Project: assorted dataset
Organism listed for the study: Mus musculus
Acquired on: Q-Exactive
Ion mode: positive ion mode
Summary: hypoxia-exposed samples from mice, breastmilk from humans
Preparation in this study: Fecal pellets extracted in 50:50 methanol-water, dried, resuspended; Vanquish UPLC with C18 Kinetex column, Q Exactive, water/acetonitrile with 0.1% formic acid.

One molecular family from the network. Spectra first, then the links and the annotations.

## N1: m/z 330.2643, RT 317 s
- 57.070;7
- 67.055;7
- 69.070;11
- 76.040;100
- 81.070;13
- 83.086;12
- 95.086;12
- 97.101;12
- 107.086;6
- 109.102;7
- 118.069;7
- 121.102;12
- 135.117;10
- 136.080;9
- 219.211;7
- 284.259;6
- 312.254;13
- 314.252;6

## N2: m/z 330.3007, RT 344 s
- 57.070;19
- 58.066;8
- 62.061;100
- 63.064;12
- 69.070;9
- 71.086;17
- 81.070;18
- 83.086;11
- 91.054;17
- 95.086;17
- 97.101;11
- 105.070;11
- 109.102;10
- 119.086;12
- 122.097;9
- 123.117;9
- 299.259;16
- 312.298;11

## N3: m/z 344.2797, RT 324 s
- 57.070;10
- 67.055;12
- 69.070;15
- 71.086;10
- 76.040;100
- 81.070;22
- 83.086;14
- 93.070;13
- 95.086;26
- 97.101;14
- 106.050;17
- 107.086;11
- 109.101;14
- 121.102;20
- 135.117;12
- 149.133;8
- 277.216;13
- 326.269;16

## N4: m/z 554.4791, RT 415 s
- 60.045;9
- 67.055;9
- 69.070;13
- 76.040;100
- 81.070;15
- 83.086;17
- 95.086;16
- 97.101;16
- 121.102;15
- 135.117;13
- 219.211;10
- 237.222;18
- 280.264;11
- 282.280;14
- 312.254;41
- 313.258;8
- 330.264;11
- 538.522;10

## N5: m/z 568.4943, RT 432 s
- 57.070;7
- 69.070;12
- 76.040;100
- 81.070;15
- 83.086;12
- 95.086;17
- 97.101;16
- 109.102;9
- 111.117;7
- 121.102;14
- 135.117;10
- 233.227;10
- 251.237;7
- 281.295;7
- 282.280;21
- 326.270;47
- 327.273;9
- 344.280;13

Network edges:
N3 - N1: 14.015 (+CH2)
N4 - N1: 224.215 (+C15H28O)
N5 - N3: 224.215 (+C15H28O)
N3 - N2: 13.979 (+O -H2)

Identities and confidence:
N1: Losses: H2O (water) to 312.254. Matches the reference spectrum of 3-hydroxyhexadecanoyl glycine. Formula C18H35NO4, ion [M+H]+, structure CCCCCCCCCCCCCC(O)CC(=O)NCC(=O)O. Branching and double-bond position are not determined by this spectrum.
N3: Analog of 3-hydroxytetradecanoyl glycine (CCCCCCCCCCCC(O)CC(=O)NCC(=O)O); mass difference +42.0470, +C3H6. (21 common, 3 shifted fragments) Formula C19H37NO4, [M+H]+. Suggests C3H6 more (longer chain). The formula is firmer than the structure.
N4: Composition C33H64NO5+; not identified further.
N5: Composition C34H66NO5+; not identified further.
N2: Fragment formulas: 95.086 C7H11+, 91.054 C7H7+, 81.070 C6H9+, 71.086 C5H11+, 62.061 C2H8NO+, 57.070 C4H9+. Composition C19H40NO3+; not identified further. Confidence 0.98.
